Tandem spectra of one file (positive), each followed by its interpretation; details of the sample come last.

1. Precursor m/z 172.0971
strong (over 33%): 100.112 [C6H14N+]; 126.092 [C7H12NO+]; 148.977
medium (8 to 33%): 89.071; 89.940; 98.097 [C6H12N+]; 125.961; 128.144; 130.967; 142.147; 146.060; 149.940; 149.962; 150.014; 154.087 [C8H12NO2+]; 156.102; 172.097 [C8H14NO3+ (precursor)]
weak (up to 8%): 72.081 [C4H10N+]
Call: Ion formula C8H14NO3+; adduct and structure open. (p = 0.98). tR 1.6 min.

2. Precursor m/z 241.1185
strong (over 33%): 134.097 [C9H12N+]; 197.129 [C10H17N2O2+]
medium (8 to 33%): 84.081 [C5H10N+]; 130.087 [C6H12NO2+]; 135.100
weak (up to 8%): 54.081; 70.066 [C4H8N+]; 84.045 [C4H6NO+]; 86.097 [C5H12N+]; 87.939; 120.081; 129.103 [C6H13N2O+]; 141.027; 146.016; 153.109; 224.092 [C11H14NO4+]; 241.118 [C11H17N2O4+ (precursor)]
Call: Ion C11H17N2O4+, likely [M+H]+ of C11H16N2O4; structure open. (p = 0.90). tR 1.6 min.
Chance of each structure for C11H16N2O4 [M+H]+: NC(CCCCn1cccc1C(=O)O)C(=O)O (in silico), p=12%; none of these, p=88%

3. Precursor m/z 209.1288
strong (over 33%): 209.129 [C11H17N2O2+ (precursor)]
medium (8 to 33%): 96.044 [C5H6NO+]; 163.123 [C10H15N2+]
weak (up to 8%): 70.065 [C4H8N+]; 80.948; 86.097 [C5H12N+]; 87.044 [C4H7O2+]; 105.070 [C8H9+]; 107.086 [C8H11+]; 109.076 [C6H9N2+]; 149.060 [C9H9O2+]; 151.039; 164.071 [C9H10NO2+]; 165.102 [C9H13N2O+]; 181.098 [C9H13N2O2+]; 192.102 [C11H14NO2+]; 193.098 [C10H13N2O2+]; 203.939
Call: Ion formula C11H17N2O2+; adduct and structure open. (p = 0.92). tR 1.7 min.

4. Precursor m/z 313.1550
strong (over 33%): 166.087 [C9H12NO2+]; 313.155 [C18H21N2O3+ (precursor)]
medium (8 to 33%): 120.081 [C8H10N+]; 121.089 [C8H11N+•]; 156.102 [C8H14NO2+]; 267.149 [C17H19N2O+]
weak (up to 8%): 54.945; 70.065 [C4H8N+]; 97.860; 199.088 [C12H11N2O+]; 248.902; 266.912
Call: Ion C18H21N2O3+, likely [M+H]+ of C18H20N2O3; structure open. (p = 0.96). tR 1.8 min.

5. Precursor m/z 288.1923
strong (over 33%): 143.118 [C7H15N2O+]
medium (8 to 33%): 72.081 [C4H10N+]; 75.056 [C2H7N2O+]; 86.097 [C5H12N+]; 90.977; 118.086 [C5H12NO2+]; 130.087 [C6H12NO2+]; 171.113 [C8H15N2O2+]; 208.883
weak (up to 8%): 81.034 [C5H5O+]; 84.081 [C5H10N+]; 128.107; 144.122; 204.829; 220.935; 226.894; 236.878; 264.873
Call: Ion C13H26N3O4+, likely [M+H]+ of C13H25N3O4; structure open. (p = 0.97). tR 1.9 min.
Chance of each structure for C13H25N3O4 [M+H]+: Gly-Ile-Val, CCC(C)C(NC(=O)CN)C(=O)NC(C(=O)O)C(C)C, p=21%; Gly-Leu-Val, CC(C)CC(NC(=O)CN)C(=O)NC(C(=O)O)C(C)C, p=10%; none of these, p=69%

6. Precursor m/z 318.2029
strong (over 33%): 173.129 [C8H17N2O2+]; 252.024
medium (8 to 33%): 72.081 [C4H10N+]; 86.097 [C5H12N+]; 87.055 [C3H7N2O+]; 137.024 [C7H5O3+]; 139.040 [C7H7O3+]; 174.132; 201.124 [C9H17N2O3+]
weak (up to 8%): 70.065 [C4H8N+]; 79.954; 81.034 [C5H5O+]; 128.148; 150.117; 163.828; 172.081; 178.892; 314.077
Call: Ion C14H28N3O5+, likely [M+H]+ of C14H27N3O5; structure open. (p = 0.95). tR 1.9 min.
Chance of each structure for C14H27N3O5 [M+H]+: Ser-Ile-Val, CCC(C)C(NC(=O)C(N)CO)C(=O)NC(C(=O)O)C(C)C, p=35%; Ser-Leu-Val, CC(C)CC(NC(=O)C(N)CO)C(=O)NC(C(=O)O)C(C)C, p=11%; none of these, p=54%

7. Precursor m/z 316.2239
strong (over 33%): 86.097 [C5H12N+]; 102.092 [C5H12NO+]; 199.181 [C11H23N2O+]
medium (8 to 33%): 72.081 [C4H10N+]; 84.081 [C5H10N+]; 123.117 [C9H15+]; 159.113 [C7H15N2O2+]; 173.129 [C8H17N2O2+]; 203.139 [C9H19N2O3+]; 227.175 [C12H23N2O2+]
weak (up to 8%): 62.060 [C2H8NO+]; 70.066 [C4H8N+]; 81.034 [C5H5O+]; 120.081 [C8H10N+]; 128.107 [C7H14NO+]; 187.108 [C8H15N2O3+]; 204.063; 299.103
Call: Ion C15H30N3O4+, likely [M+H]+ of C15H29N3O4; structure open. (p = 0.94). tR 2.0 min.

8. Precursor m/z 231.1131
strong (over 33%): 158.097 [C11H12N+]; 188.071 [C11H10NO2+]
medium (8 to 33%): 130.066 [C9H8N+ indolylmethyl (quinolinium)]; 146.060 [C9H8NO+]; 159.100; 168.081 [C12H10N+]; 214.087 [C13H12NO2+]; 231.113 [C13H15N2O2+ (precursor)]
weak (up to 8%): 74.024 [C2H4NO2+]; 86.097; 102.055 [C4H8NO2+]; 144.081 [C10H10N+]; 154.065 [C11H8N+]; 157.089; 170.097 [C12H12N+]; 185.108 [C12H13N2+]; 189.074; 215.090
Call: Neutral formula C13H14N2O2 ([M+H]+); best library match Tetrahydroharman-3-carboxylic acid, SMILES CC1NC(C(=O)O)Cc2c1[nH]c1ccccc21. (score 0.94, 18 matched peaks). tR 2.1 min.

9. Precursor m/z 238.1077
strong (over 33%): 136.076 [C8H10NO+ tyrosine immonium]
medium (8 to 33%): 89.060 [C4H9O2+]; 133.087 [C6H13O3+]; 165.055 [C9H9O3+ (*C(Cc1ccc(O)cc1)C(=O)O)]; 182.082 [C9H12NO3+ (*NC(Cc1ccc(O)cc1)C(=O)O)]; 192.102 [C11H14NO2+]
weak (up to 8%): 86.097 [C5H12N+]; 91.054 [C7H7+ benzyl/tropylium]; 95.086; 119.050 [C8H7O+]; 123.044 [C7H7O2+]; 133.065; 137.080; 147.044 [C9H7O2+]; 183.086; 195.123; 220.098 [C12H14NO3+]; 238.107 [C12H16NO4+ (precursor)]
Call: C12H15NO4, [M+H]+, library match (level 2). SMILES CCC(=O)NC(Cc1ccc(O)cc1)C(=O)O No standard was run, so an isomer is possible. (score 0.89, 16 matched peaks). tR 2.1 min.

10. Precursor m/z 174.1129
strong (over 33%): 72.081 [C4H10N+]; 156.102 [C8H14NO2+]
medium (8 to 33%): 69.070 [C5H9+]; 95.086 [C7H11+]; 97.065 [C6H9O+]; 100.112 [C6H14N+]; 106.992; 118.086 [C5H12NO2+]; 125.003; 128.107 [C7H14NO+]; 157.105
weak (up to 8%): 90.055 [C3H8NO2+]; 111.081 [C7H11O+]; 128.144; 138.092 [C8H12NO+]; 156.139; 158.003; 174.113 [C8H16NO3+ (precursor)]
Call: Ion C8H16NO3+, likely [M+H]+ of C8H15NO3; structure open. (p = 0.94). tR 2.1 min.

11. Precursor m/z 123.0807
strong (over 33%): 79.018 [C5H3O+]; 88.023; 123.081 [C8H11O+ (precursor)]
medium (8 to 33%): 56.965; 70.013; 95.049 [C6H7O+]; 100.025
weak (up to 8%): 61.008; 67.055 [C5H7+]; 79.054; 81.015; 81.070 [C6H9+]; 95.086 [C7H11+]; 96.044; 97.029; 105.034; 105.070; 112.039
Call: Ion C8H11O+, likely [M+H]+ of C8H10O; structure open. (p = 0.97). tR 2.1 min.

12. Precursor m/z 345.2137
strong (over 33%): 72.081 [C4H10N+]; 86.097 [C5H12N+]; 186.124 [C8H16N3O2+]; 200.140 [C9H18N3O2+]
medium (8 to 33%): 70.066 [C4H8N+]; 84.081 [C5H10N+]; 89.060 [C4H9O2+]; 118.087 [C5H12NO2+]; 127.087 [C6H11N2O+]; 141.103 [C7H13N2O+]; 155.119 [C8H15N2O+]; 183.114 [C9H15N2O2+]; 187.108 [C8H15N2O3+]; 187.128; 201.124 [C9H17N2O3+]; 214.119 [C9H16N3O3+]; 228.134 [C10H18N3O3+]; 231.171 [C11H23N2O3+]
Call: Ion C15H29N4O5+, likely [M+H]+ of C15H28N4O5; structure open. (p = 0.98). tR 2.1 min.

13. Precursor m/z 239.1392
strong (over 33%): 221.129 [C12H17N2O2+]
medium (8 to 33%): 175.123 [C11H15N2+]; 222.132; 239.139 [C12H19N2O3+ (precursor)]
weak (up to 8%): 69.070; 84.081; 89.060; 107.061 [C6H7N2+]; 133.087; 136.076; 137.080; 165.102; 176.127; 193.098; 194.082; 221.092; 222.113; 223.097
Call: Ion C12H19N2O3+, likely [M+H]+ of C12H18N2O3; structure open. (p = 0.95). tR 2.2 min.

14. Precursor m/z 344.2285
strong (over 33%): 72.081; 86.097; 89.060 [C4H9O2+]; 133.086 [C6H13O3+]; 187.108; 201.124
medium (8 to 33%): 70.066; 132.102; 169.098; 177.113 [C8H17O4+]; 183.113; 215.103; 229.119; 327.201 [C14H31O8+]
weak (up to 8%): 118.086; 142.087; 200.139; 214.119
Call: Ion formula C14H34NO8+; adduct and structure open. (p = 1.00). tR 2.2 min.

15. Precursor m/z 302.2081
strong (over 33%): 72.081 [C4H10N+]; 86.097 [C5H12N+]; 143.118 [C7H15N2O+]; 157.134 [C8H17N2O+]; 171.113 [C8H15N2O2+]; 285.124
medium (8 to 33%): 70.065 [C4H8N+]; 81.034 [C5H5O+]; 84.081 [C5H10N+]; 132.102 [C6H14NO2+]; 144.102 [C7H14NO2+]; 152.107 [C9H14NO+]; 167.082; 185.129 [C9H17N2O2+]; 195.092; 203.139 [C9H19N2O3+]; 206.082; 212.071
Call: Ion C14H28N3O4+, likely [M+H]+ of C14H27N3O4; structure open. (p = 0.94). tR 2.2 min.

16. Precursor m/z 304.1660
strong (over 33%): 72.081 [C4H10N+]; 159.092 [C10H11N2+]; 188.071 [C11H10NO2+]; 205.098 [C11H13N2O2+]; 287.139 [C16H19N2O3+]
medium (8 to 33%): 86.097 [C5H12N+]; 116.071 [C5H10NO2+]; 130.066 [C9H8N+]; 132.081 [C9H10N+]; 144.081 [C10H10N+]; 144.102 [C7H14NO2+]; 146.060 [C9H8NO+]; 160.095; 170.060 [C11H8NO+]; 189.075; 206.101; 288.143; 304.169 [C16H22N3O3+ (precursor)]
Call: Tentative: Val-trp (C16H21N3O3, [M+H]+), CC(C)C(N)C(=O)NC(Cc1c[nH]c2ccccc12)C(=O)O, or a close isomer. tR 2.3 min.

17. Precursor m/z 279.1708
strong (over 33%): 279.171 [C15H23N2O3+ (precursor)]
medium (8 to 33%): 96.044 [C5H6NO+]; 149.024 [C8H5O3+]; 166.086 [C9H12NO2+]; 233.165 [C14H21N2O+]
weak (up to 8%): 70.065 [C4H8N+]; 72.081 [C4H10N+]; 84.081 [C5H10N+]; 86.097 [C5H12N+]; 108.045 [C6H6NO+]; 110.060 [C6H8NO+]; 120.081 [C8H10N+]; 121.089 [C8H11N+•]; 124.087; 156.012; 204.044; 235.144 [C13H19N2O2+]; 262.107
Call: Ion C15H23N2O3+, likely [M+H]+ of C15H22N2O3; structure open. (p = 0.80). tR 2.3 min.

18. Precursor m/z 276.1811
strong (over 33%): 70.065 [C4H8N+]; 134.081 [C5H12NO3+]; 276.181 [C13H26NO5+ (precursor)]
medium (8 to 33%): 71.049 [C4H7O+]; 72.081 [C4H10N+]; 81.034 [C5H5O+]; 86.097 [C5H12N+]; 88.076 [C4H10NO+]; 97.101 [C7H13+]; 160.076 [C10H10NO+]; 212.165 [C12H22NO2+]; 258.112; 258.170 [C13H24NO4+]; 259.108; 260.127
weak (up to 8%): 55.055 [C4H7+]; 136.076 [C8H10NO+]; 176.071
Call: Tentative composition C13H26NO5+. (p = 0.62). tR 2.3 min.

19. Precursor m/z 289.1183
strong (over 33%): 170.097 [C12H12N+]; 216.102 [C13H14NO2+]; 227.085; 245.095; 272.092 [C15H14NO4+]
medium (8 to 33%): 70.065 [C4H8N+]; 84.081 [C5H10N+]; 86.097 [C5H12N+]; 90.977; 116.071 [C5H10NO2+]; 127.039 [C6H7O3+]; 168.081 [C12H10N+]; 169.086 [C9H13O3+]; 180.081 [C13H10N+]; 210.092 [C14H12NO+]; 217.106; 226.086 [C14H12NO2+]; 289.117 [C15H17N2O4+ (precursor)]
Call: Ion C15H17N2O4+, likely [M+H]+ of C15H16N2O4; structure open. (p = 0.95). tR 2.4 min.
Chance of each structure for C15H16N2O4 [M+H]+: O=C(O)CCC1NC(C(=O)O)Cc2c1[nH]c1ccccc21, p=50%; O=C(O)CCC1(C(=O)O)NCCc2c1[nH]c1ccccc21, p=5%; none of these, p=45%

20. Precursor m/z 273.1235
strong (over 33%): 209.108 [C14H13N2+]; 255.113 [C15H15N2O2+]; 273.122 [C15H17N2O3+ (precursor)]
medium (8 to 33%): 86.097 [C5H12N+]; 256.116
weak (up to 8%): 69.070; 70.065 [C4H8N+]; 81.034; 84.081 [C5H10N+]; 105.070; 113.060; 114.128; 132.102; 182.118; 210.059; 210.111; 228.068; 256.098
Call: Ion C15H17N2O3+, likely [M+H]+ of C15H16N2O3; structure open. (p = 0.78). tR 2.4 min.

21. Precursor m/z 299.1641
strong (over 33%): 195.117 [C15H15+]; 197.133 [C15H17+]; 239.143 [C17H19O+]
medium (8 to 33%): 86.097; 105.070 [C8H9+]; 143.086 [C11H11+]; 155.086 [C12H11+]; 157.101 [C12H13+]; 169.101 [C13H13+]; 171.117 [C13H15+]; 198.136; 211.148 [C16H19+]; 221.133 [C17H17+]; 235.148 [C18H19+]; 240.146; 263.143 [C19H19O+]; 281.154 [C19H21O2+]; 299.163 [C19H23O3+ (precursor)]
Call: Level 4: C19H23O3+. tR 2.4 min.

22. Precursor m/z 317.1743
strong (over 33%): 169.101 [C13H13+]; 171.117 [C13H15+]; 173.096 [C12H13O+]; 185.133 [C14H17+]; 195.117 [C15H15+]; 197.133 [C15H17+]; 201.164 [C15H21+]; 211.148 [C16H19+]; 213.128 [C15H17O+]; 221.133 [C17H17+]; 229.159 [C16H21O+]; 239.143 [C17H19O+]; 257.154 [C17H21O2+]; 263.143 [C19H19O+]; 281.154 [C19H21O2+]; 299.164 [C19H23O3+]
medium (8 to 33%): 143.086 [C11H11+]; 159.081 [C11H11O+]
Call: Ion formula C19H25O4+; adduct and structure open. (p = 1.00). tR 2.4 min.

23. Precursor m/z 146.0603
strong (over 33%): 146.060 [C9H8NO+ (precursor)]
medium (8 to 33%): 128.050 [C9H6N+]
weak (up to 8%): 84.081; 100.112; 101.116; 118.065 [C8H8N+]; 122.020; 123.965; 129.053
Call: Ion formula C9H8NO+; adduct and structure open. (p = 0.98). tR 2.4 min.

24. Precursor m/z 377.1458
strong (over 33%): 243.088 [C12H11N4O2+]; 377.146 [C17H21N4O6+ (precursor)]
medium (8 to 33%): 69.034 [C4H5O+]; 99.044 [C5H7O2+]; 244.091
weak (up to 8%): 57.034 [C3H5O+]; 70.065; 71.049 [C4H7O+]; 72.081; 81.034 [C5H5O+]; 84.081; 86.097; 117.055 [C5H9O3+]; 172.087 [C10H10N3+]; 186.124; 216.077 [C11H10N3O2+]; 233.165; 359.136 [C17H19N4O5+]
Call: [M+H]+ of C17H20N4O6. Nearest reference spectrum Riboflavin, Cc1cc2nc3c(O)nc(=O)nc-3n(CC(O)C(O)C(O)CO)c2cc1C; the fit is partial, so an isomer is as likely. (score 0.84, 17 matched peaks). tR 2.4 min.

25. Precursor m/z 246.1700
strong (over 33%): 133.102 [C10H13+]; 151.112 [C10H15O+]; 193.123 [C12H17O2+]
medium (8 to 33%): 86.097; 91.054 [C7H7+]; 124.087; 134.105; 147.117 [C11H15+]; 155.070; 175.112 [C12H15O+]; 211.133 [C12H19O3+]
weak (up to 8%): 69.070 [C5H9+]; 105.070 [C8H9+]; 131.086 [C10H11+]; 160.133 [C8H18NO2+]; 173.129; 224.927; 228.088
Call: Ion C12H24NO4+, likely [M+NH4]+ of C12H20O4; structure open. (p = 0.98). tR 2.4 min.
Chance of each structure for C12H20O4 [M+NH4]+: 11-hydroxy-9,10-dihydrojasmonic acid, CC(O)CCCC1C(=O)CCC1CC(=O)O, p=19%; 12-hydroxy-9,10-dihydrojasmonic acid, O=C(O)CC1CCC(=O)C1CCCCCO, p=3%; none of these, p=78%

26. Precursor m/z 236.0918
strong (over 33%): 121.029 [C7H5O2+]
medium (8 to 33%): 70.065 [C4H8N+]; 86.097; 116.071 [C5H10NO2+]; 219.066 [C12H11O4+]; 236.092 [C12H14NO4+ (precursor)]
weak (up to 8%): 59.050 [C3H7O+]; 72.081 [C4H10N+]; 84.960; 90.977; 120.081 [C8H10N+]; 122.032; 126.128; 181.170; 190.087 [C11H12NO2+]; 191.071 [C11H11O3+]; 214.046; 218.082 [C12H12NO3+]
Call: Ion C12H14NO4+, likely [M+H]+ of C12H13NO4; structure open. (p = 0.78). tR 2.5 min.

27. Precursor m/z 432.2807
strong (over 33%): 89.060 [C4H9O2+]; 133.086 [C6H13O3+]
medium (8 to 33%): 86.097; 177.112 [C8H17O4+]; 415.255 [C18H39O10+]
weak (up to 8%): 70.065; 72.081; 84.081; 87.044 [C4H7O2+]; 90.063; 116.071; 120.081; 131.071; 134.090; 141.103; 177.055; 221.139 [C10H21O5+]; 272.175
Call: Ion formula C18H42NO10+; adduct and structure open. Likely class: Organooxygen compounds. (p = 1.00). tR 2.5 min.

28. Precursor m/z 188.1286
strong (over 33%): 110.097 [C7H12N+]; 138.092 [C8H12NO+]; 156.102 [C8H14NO2+]; 170.118 [C9H16NO2+]
medium (8 to 33%): 110.060 [C6H8NO+]; 139.095; 140.107 [C8H14NO+]
weak (up to 8%): 69.070 [C5H9+]; 82.065 [C5H8N+]; 83.086 [C6H11+]; 93.070 [C7H9+]; 95.086 [C7H11+]; 96.045 [C5H6NO+]; 96.081 [C6H10N+]; 111.081 [C7H11O+]; 125.096 [C8H13O+]; 153.091; 171.121
Call: Ion C9H18NO3+, likely [M+H]+ of C9H17NO3; structure open. (p = 0.99). tR 2.5 min.

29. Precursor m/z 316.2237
strong (over 33%): 86.097 [C5H12N+]; 157.134 [C8H17N2O+]
medium (8 to 33%): 158.137; 169.102 [C13H13+]; 185.129 [C9H17N2O2+]; 210.092
weak (up to 8%): 69.070; 87.100; 132.102 [C6H14NO2+]; 171.117 [C13H15+]; 186.133; 195.117; 213.128; 221.133; 229.159; 239.143; 281.153; 299.164
Call: Ion C15H30N3O4+, likely [M+H]+ of C15H29N3O4; structure open. (p = 0.96). tR 2.5 min.
Chance of each structure for C15H29N3O4 [M+H]+: Ala-Ile-Ile, CCC(C)C(NC(=O)C(NC(=O)C(C)N)C(C)CC)C(=O)O, p=8%; Ala-Ile-Leu, CCC(C)C(NC(=O)C(C)N)C(=O)NC(CC(C)C)C(=O)O, p=6%; Ala-Leu-Ile, CCC(C)C(NC(=O)C(CC(C)C)NC(=O)C(C)N)C(=O)O, p=5%; Ala-Leu-Leu, CC(C)CC(NC(=O)C(CC(C)C)NC(=O)C(C)N)C(=O)O, p=3%; none of these, p=78%

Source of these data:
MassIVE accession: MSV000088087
